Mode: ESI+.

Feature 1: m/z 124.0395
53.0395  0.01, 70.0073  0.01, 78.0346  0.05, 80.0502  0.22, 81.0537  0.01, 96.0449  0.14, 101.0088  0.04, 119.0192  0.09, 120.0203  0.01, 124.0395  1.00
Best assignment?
nicotinic acid, C6H5NO2, [M+H]+, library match (level 2). SMILES C(=O)(O)c1cccnc1 Alternative with the same formula: Isonicotinic acid (O=C(O)c1ccncc1). Class: Pyridines and derivatives. CE 27.5.
Fragment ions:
- 124.0395 C6H6NO2+ (precursor)
- 96.0449 C5H6NO+ (CO lost)
- 80.0502 C5H6N+ (CO2 lost)
- 78.0346 C5H4N+ (CH2O2 lost)
- 53.0395 C4H5+ (C2HNO2 lost)

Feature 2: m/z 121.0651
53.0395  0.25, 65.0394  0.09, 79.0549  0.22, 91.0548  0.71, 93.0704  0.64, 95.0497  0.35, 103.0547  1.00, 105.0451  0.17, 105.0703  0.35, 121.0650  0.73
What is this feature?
Composition C8H9O+; not identified further. Likely class: Benzene and substituted derivatives. (p = 1.00). CE 27.5.
Fragment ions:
- 121.0650 C8H9O+ (precursor)
- 103.0547 C8H7+ (H2O lost)
- 95.0497 C6H7O+ (C2H2 lost)
- 93.0704 C7H9+ (CO lost)
- 91.0548 C7H7+ (CH2O lost)
- 79.0549 C6H7+ (C2H2O lost)
- 65.0394 C5H5+ (C3H4O lost)
- 53.0395 C4H5+ (C4H4O lost)

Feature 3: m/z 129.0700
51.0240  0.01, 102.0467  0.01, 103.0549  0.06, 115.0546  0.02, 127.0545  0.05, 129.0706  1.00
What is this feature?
Composition C10H9+; not identified further. (p = 1.00). CE 27.5.
Fragment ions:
- 129.0706 C10H9+ (precursor)
- 115.0546 C9H7+ (CH2 lost)
- 103.0549 C8H7+ (C2H2 lost)
- 51.0240 C4H3+ (C6H6 lost)

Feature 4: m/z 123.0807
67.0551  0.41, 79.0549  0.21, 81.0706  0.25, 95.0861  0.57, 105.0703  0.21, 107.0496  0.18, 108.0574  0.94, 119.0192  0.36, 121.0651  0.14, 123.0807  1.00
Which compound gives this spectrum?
Likely formula C8H10O ([M+H]+, ion C8H11O+). Likely class: Phenols. (p = 0.96). CE 27.5.
Fragment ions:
- 123.0807 C8H11O+ (precursor)
- 108.0574 C7H8O+•
- 107.0496 C7H7O+ (CH4 lost)
- 105.0703 C8H9+ (H2O lost)
- 95.0861 C7H11+ (CO lost)
- 81.0706 C6H9+ (C2H2O lost)
- 79.0549 C6H7+ (C2H4O lost)
- 67.0551 C5H7+ (C3H4O lost)
Chance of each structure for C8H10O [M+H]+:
- 2,6-Xylenol, Cc1cccc(C)c1O, p=25%
- 2,3-dimethylphenol, Cc1cccc(O)c1C, p=8%
- 3,4-Xylenol, Cc1ccc(O)cc1C, p=8%
- 2,4-dimethylphenol, Cc1ccc(O)c(C)c1, p=5%
- something else, p=54%

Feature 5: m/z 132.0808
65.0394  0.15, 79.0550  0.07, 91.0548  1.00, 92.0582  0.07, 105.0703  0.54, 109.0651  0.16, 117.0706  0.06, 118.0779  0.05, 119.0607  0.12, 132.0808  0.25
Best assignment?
Composition C9H10N+; not identified further. Likely class: Benzene and substituted derivatives. (p = 1.00). CE 27.5.
Fragment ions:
- 132.0808 C9H10N+ (precursor)
- 105.0703 C8H9+ (HCN lost)
- 91.0548 C7H7+ (C2H3N lost)
- 79.0550 C6H7+ (C3H3N lost)
- 65.0394 C5H5+ (C4H5N lost)

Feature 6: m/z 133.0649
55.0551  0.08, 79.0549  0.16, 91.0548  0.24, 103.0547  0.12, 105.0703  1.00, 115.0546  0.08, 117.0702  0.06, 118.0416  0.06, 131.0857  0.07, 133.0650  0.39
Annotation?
Likely formula C9H8O ([M+H]+, ion C9H9O+). (p = 0.73). CE 27.5.
Fragment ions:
- 133.0650 C9H9O+ (precursor)
- 115.0546 C9H7+ (H2O lost)
- 105.0703 C8H9+ (CO lost)
- 103.0547 C8H7+ (CH2O lost)
- 91.0548 C7H7+ (C2H2O lost)
- 79.0549 C6H7+ (C3H2O lost)
Chance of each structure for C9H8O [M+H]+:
- 6-methyl-1-benzofuran, Cc1ccc2ccoc2c1, p=4%
- 4-Methylbenzofuran, Cc1cccc2occc12, p=3%
- 5-methyl-1-benzofuran, Cc1ccc2occc2c1, p=3%
- something else, p=90%

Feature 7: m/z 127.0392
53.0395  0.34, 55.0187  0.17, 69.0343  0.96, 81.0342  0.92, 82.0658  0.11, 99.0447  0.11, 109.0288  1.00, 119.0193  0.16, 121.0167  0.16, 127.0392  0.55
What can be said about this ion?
Composition C6H7O3+; not identified further. (p = 1.00). CE 27.5.
Fragment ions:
- 127.0392 C6H7O3+ (precursor)
- 109.0288 C6H5O2+ (H2O lost)
- 99.0447 C5H7O2+ (CO lost)
- 81.0342 C5H5O+ (CH2O2 lost)
- 69.0343 C4H5O+ (C2H2O2 lost)
- 55.0187 C3H3O+ (C3H4O2 lost)
- 53.0395 C4H5+ (C2H2O3 lost)

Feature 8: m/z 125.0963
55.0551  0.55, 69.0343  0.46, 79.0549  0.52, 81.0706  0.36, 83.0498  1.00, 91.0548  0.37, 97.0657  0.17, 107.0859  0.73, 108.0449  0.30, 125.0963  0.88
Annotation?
Composition C8H13O+; not identified further. (p = 0.99). CE 27.5.
Fragment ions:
- 125.0963 C8H13O+ (precursor)
- 107.0859 C8H11+ (H2O lost)
- 97.0657 C6H9O+ (C2H4 lost)
- 91.0548 C7H7+ (CH6O lost)
- 83.0498 C5H7O+ (C3H6 lost)
- 81.0706 C6H9+ (C2H4O lost)
- 79.0549 C6H7+ (C2H6O lost)
- 69.0343 C4H5O+ (C4H8 lost)
- 55.0551 C4H7+ (C4H6O lost)

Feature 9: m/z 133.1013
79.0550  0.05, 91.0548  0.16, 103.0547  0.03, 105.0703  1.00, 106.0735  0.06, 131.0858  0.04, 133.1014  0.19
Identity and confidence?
Composition C10H13+; not identified further. (p = 1.00). CE 27.5.
Fragment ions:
- 133.1014 C10H13+ (precursor)
- 105.0703 C8H9+ (C2H4 lost)
- 91.0548 C7H7+ (C3H6 lost)
- 79.0550 C6H7+ (C4H6 lost)

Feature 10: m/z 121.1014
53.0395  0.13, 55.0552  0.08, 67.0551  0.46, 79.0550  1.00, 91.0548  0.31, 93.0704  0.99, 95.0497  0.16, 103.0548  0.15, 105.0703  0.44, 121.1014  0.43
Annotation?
Composition C9H13+; not identified further. (p = 1.00). CE 27.5.
Fragment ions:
- 121.1014 C9H13+ (precursor)
- 105.0703 C8H9+ (CH4 lost)
- 93.0704 C7H9+ (C2H4 lost)
- 91.0548 C7H7+ (C2H6 lost)
- 79.0550 C6H7+ (C3H6 lost)
- 67.0551 C5H7+ (C4H6 lost)
- 55.0552 C4H7+ (C5H6 lost)
- 53.0395 C4H5+ (C5H8 lost)
Chance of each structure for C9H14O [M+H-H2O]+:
- cyclonona-2,6-dien-1-ol, OC1C=CCCC=CCC1, p=6%
- nona-3,5,7-trien-2-ol, CC=CC=CC=CC(C)O, p=3%
- something else, p=91%

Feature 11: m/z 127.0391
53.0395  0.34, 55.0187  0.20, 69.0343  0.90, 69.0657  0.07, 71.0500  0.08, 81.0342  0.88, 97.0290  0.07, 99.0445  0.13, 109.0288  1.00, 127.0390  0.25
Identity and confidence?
Composition C6H7O3+; not identified further. (p = 1.00). CE 27.5.
Fragment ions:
- 127.0390 C6H7O3+ (precursor)
- 109.0288 C6H5O2+ (H2O lost)
- 99.0445 C5H7O2+ (CO lost)
- 97.0290 C5H5O2+ (CH2O lost)
- 81.0342 C5H5O+ (CH2O2 lost)
- 71.0500 C4H7O+ (C2O2 lost)
- 69.0343 C4H5O+ (C2H2O2 lost)
- 55.0187 C3H3O+ (C3H4O2 lost)
- 53.0395 C4H5+ (C2H2O3 lost)

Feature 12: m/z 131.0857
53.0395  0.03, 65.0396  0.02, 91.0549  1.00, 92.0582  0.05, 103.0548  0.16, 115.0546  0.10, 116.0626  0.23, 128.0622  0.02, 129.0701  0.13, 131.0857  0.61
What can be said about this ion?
Composition C10H11+; not identified further. Likely class: Benzene and substituted derivatives. (p = 1.00). CE 27.5.
Fragment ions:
- 131.0857 C10H11+ (precursor)
- 116.0626 C9H8+•
- 115.0546 C9H7+ (CH4 lost)
- 103.0548 C8H7+ (C2H4 lost)
- 91.0549 C7H7+ (C3H4 lost)

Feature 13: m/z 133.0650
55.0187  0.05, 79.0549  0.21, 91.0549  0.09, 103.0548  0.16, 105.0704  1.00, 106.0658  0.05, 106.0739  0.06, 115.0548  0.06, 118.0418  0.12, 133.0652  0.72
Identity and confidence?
Likely formula C9H8O ([M+H]+, ion C9H9O+). (p = 0.72). CE 27.5.
Fragment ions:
- 133.0652 C9H9O+ (precursor)
- 118.0418 C8H6O+•
- 115.0548 C9H7+ (H2O lost)
- 105.0704 C8H9+ (CO lost)
- 103.0548 C8H7+ (CH2O lost)
- 91.0549 C7H7+ (C2H2O lost)
- 79.0549 C6H7+ (C3H2O lost)
- 55.0187 C3H3O+ (C6H6 lost)
Chance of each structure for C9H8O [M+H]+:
- 6-methyl-1-benzofuran, Cc1ccc2ccoc2c1, p=4%
- 4-Methylbenzofuran, Cc1cccc2occc12, p=3%
- 5-methyl-1-benzofuran, Cc1ccc2occc2c1, p=3%
- something else, p=90%

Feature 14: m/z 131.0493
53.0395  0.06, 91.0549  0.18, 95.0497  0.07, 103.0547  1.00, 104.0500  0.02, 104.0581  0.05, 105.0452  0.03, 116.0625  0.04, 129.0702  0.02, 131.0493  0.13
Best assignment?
Composition C9H7O+; not identified further. (p = 1.00). CE 27.5.
Fragment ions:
- 131.0493 C9H7O+ (precursor)
- 103.0547 C8H7+ (CO lost)

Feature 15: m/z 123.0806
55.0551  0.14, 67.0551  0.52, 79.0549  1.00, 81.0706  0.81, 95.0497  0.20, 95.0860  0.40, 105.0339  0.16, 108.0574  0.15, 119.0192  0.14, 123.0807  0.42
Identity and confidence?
Likely formula C8H10O ([M+H]+, ion C8H11O+). (p = 0.95). CE 27.5.
Fragment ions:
- 123.0807 C8H11O+ (precursor)
- 108.0574 C7H8O+•
- 95.0860 C7H11+ (CO lost)
- 95.0497 C6H7O+ (C2H4 lost)
- 81.0706 C6H9+ (C2H2O lost)
- 79.0549 C6H7+ (C2H4O lost)
- 67.0551 C5H7+ (C3H4O lost)
- 55.0551 C4H7+ (C4H4O lost)
Chance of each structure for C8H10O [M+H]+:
- 4-Ethylphenol, CCc1ccc(O)cc1, p=13%
- 1-Phenylethanol, CC(O)c1ccccc1, p=7%
- 2-Ethylphenol, CCc1ccccc1O, p=4%
- 2-Methylbenzyl alcohol, Cc1ccccc1CO, p=3%
- something else, p=73%

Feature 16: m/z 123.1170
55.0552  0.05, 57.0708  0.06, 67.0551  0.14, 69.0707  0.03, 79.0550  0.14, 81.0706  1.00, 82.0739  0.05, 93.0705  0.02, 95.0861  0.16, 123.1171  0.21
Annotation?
Composition C9H15+; not identified further. (p = 1.00). CE 27.5.
Fragment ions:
- 123.1171 C9H15+ (precursor)
- 95.0861 C7H11+ (C2H4 lost)
- 81.0706 C6H9+ (C3H6 lost)
- 79.0550 C6H7+ (C3H8 lost)
- 67.0551 C5H7+ (C4H8 lost)
- 57.0708 C4H9+ (C5H6 lost)
- 55.0552 C4H7+ (C5H8 lost)

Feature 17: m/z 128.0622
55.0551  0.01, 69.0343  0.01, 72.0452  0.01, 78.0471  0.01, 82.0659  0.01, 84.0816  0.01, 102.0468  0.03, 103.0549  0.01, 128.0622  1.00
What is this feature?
No confident match or formula. CE 27.5.

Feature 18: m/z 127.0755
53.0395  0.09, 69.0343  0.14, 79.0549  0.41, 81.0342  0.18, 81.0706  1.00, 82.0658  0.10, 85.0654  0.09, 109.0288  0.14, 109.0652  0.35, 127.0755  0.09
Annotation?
Likely formula C7H10O2 ([M+H]+, ion C7H11O2+). (p = 0.93). CE 27.5.
Fragment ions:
- 127.0755 C7H11O2+ (precursor)
- 109.0652 C7H9O+ (H2O lost)
- 85.0654 C5H9O+ (C2H2O lost)
- 81.0706 C6H9+ (CH2O2 lost)
- 81.0342 C5H5O+ (C2H6O lost)
- 79.0549 C6H7+ (CH4O2 lost)
- 69.0343 C4H5O+ (C3H6O lost)
- 53.0395 C4H5+ (C3H6O2 lost)

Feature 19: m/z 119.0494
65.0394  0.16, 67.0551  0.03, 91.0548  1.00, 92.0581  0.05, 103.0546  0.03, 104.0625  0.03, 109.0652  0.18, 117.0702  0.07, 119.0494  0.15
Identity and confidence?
Composition C8H7O+; not identified further. (p = 1.00). CE 27.5.
Fragment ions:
- 119.0494 C8H7O+ (precursor)
- 91.0548 C7H7+ (CO lost)
- 65.0394 C5H5+ (C3H2O lost)

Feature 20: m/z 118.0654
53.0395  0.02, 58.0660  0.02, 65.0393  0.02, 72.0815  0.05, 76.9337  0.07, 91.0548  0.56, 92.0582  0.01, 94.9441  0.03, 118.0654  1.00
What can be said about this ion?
Composition C8H8N+; not identified further. (p = 1.00). CE 27.5.
Fragment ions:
- 118.0654 C8H8N+ (precursor)
- 91.0548 C7H7+ (HCN lost)

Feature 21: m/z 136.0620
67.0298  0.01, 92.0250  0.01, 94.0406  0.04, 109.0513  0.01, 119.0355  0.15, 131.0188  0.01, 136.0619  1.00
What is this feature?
Composition C5H6N5+; not identified further. Likely class: Imidazopyrimidines. (p = 1.00). CE 27.5.
Fragment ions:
- 136.0619 C5H6N5+ (precursor)
- 119.0355 C5H3N4+ (NH3 lost)
- 109.0513 C4H5N4+ (HCN lost)
- 94.0406 C4H4N3+ (CH2N2 lost)
- 92.0250 C4H2N3+ (CH4N2 lost)
- 67.0298 C3H3N2+ (C2H3N3 lost)

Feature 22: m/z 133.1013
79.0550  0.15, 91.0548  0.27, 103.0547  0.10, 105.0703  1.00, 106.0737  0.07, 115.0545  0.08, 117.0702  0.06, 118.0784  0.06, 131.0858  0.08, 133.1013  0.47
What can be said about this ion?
Composition C10H13+; not identified further. Likely class: Benzene and substituted derivatives. (p = 1.00). CE 27.5.
Fragment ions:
- 133.1013 C10H13+ (precursor)
- 117.0702 C9H9+ (CH4 lost)
- 105.0703 C8H9+ (C2H4 lost)
- 103.0547 C8H7+ (C2H6 lost)
- 91.0548 C7H7+ (C3H6 lost)
- 79.0550 C6H7+ (C4H6 lost)

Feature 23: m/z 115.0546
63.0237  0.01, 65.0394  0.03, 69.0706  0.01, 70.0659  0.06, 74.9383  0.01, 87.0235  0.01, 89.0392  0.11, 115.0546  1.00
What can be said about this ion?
No confident match or formula. CE 27.5.

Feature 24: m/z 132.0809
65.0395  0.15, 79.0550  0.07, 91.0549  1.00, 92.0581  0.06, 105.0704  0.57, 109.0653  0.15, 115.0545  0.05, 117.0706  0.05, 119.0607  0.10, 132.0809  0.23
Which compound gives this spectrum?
Composition C9H10N+; not identified further. Likely class: Benzene and substituted derivatives. (p = 1.00). CE 27.5.
Fragment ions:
- 132.0809 C9H10N+ (precursor)
- 115.0545 C9H7+ (NH3 lost)
- 105.0704 C8H9+ (HCN lost)
- 91.0549 C7H7+ (C2H3N lost)
- 79.0550 C6H7+ (C3H3N lost)
- 65.0395 C5H5+ (C4H5N lost)

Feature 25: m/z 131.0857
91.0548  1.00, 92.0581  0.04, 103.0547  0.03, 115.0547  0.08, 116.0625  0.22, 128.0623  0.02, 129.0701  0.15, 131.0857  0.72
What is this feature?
Composition C10H11+; not identified further. Likely class: Benzene and substituted derivatives. (p = 1.00). CE 27.5.
Fragment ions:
- 131.0857 C10H11+ (precursor)
- 116.0625 C9H8+•
- 115.0547 C9H7+ (CH4 lost)
- 91.0548 C7H7+ (C3H4 lost)

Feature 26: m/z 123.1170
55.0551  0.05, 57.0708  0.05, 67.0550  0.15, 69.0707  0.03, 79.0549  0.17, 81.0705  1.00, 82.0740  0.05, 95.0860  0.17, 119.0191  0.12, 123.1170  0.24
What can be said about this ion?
Composition C9H15+; not identified further. (p = 1.00). CE 27.5.
Fragment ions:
- 123.1170 C9H15+ (precursor)
- 95.0860 C7H11+ (C2H4 lost)
- 81.0705 C6H9+ (C3H6 lost)
- 79.0549 C6H7+ (C3H8 lost)
- 67.0550 C5H7+ (C4H8 lost)
- 57.0708 C4H9+ (C5H6 lost)
- 55.0551 C4H7+ (C5H8 lost)

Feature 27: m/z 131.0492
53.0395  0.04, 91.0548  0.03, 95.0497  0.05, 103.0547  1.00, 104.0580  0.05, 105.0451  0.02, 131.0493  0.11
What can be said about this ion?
Composition C9H7O+; not identified further. (p = 1.00). CE 27.5.
Fragment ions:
- 131.0493 C9H7O+ (precursor)
- 103.0547 C8H7+ (CO lost)

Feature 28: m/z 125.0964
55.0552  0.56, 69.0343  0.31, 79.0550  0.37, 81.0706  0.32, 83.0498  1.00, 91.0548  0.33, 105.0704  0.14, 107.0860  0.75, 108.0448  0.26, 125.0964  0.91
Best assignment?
Composition C8H13O+; not identified further. (p = 0.99). CE 27.5.
Fragment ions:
- 125.0964 C8H13O+ (precursor)
- 107.0860 C8H11+ (H2O lost)
- 91.0548 C7H7+ (CH6O lost)
- 83.0498 C5H7O+ (C3H6 lost)
- 81.0706 C6H9+ (C2H4O lost)
- 79.0550 C6H7+ (C2H6O lost)
- 69.0343 C4H5O+ (C4H8 lost)
- 55.0552 C4H7+ (C4H6O lost)

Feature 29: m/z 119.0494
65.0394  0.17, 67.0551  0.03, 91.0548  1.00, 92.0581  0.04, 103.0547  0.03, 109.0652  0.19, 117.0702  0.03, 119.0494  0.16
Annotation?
Composition C8H7O+; not identified further. (p = 1.00). CE 27.5.
Fragment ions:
- 119.0494 C8H7O+ (precursor)
- 91.0548 C7H7+ (CO lost)
- 65.0394 C5H5+ (C3H2O lost)

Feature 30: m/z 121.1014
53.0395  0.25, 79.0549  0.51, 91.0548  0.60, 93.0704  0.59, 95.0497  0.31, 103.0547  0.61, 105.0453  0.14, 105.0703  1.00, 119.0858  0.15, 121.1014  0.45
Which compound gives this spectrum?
Composition C9H13+; not identified further. (p = 0.96). CE 27.5.
Fragment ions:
- 121.1014 C9H13+ (precursor)
- 105.0703 C8H9+ (CH4 lost)
- 93.0704 C7H9+ (C2H4 lost)
- 91.0548 C7H7+ (C2H6 lost)
- 79.0549 C6H7+ (C3H6 lost)
- 53.0395 C4H5+ (C5H8 lost)

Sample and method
Source given for the study: Platycodon grandiflorus
MS platform: Q Exactive
Project: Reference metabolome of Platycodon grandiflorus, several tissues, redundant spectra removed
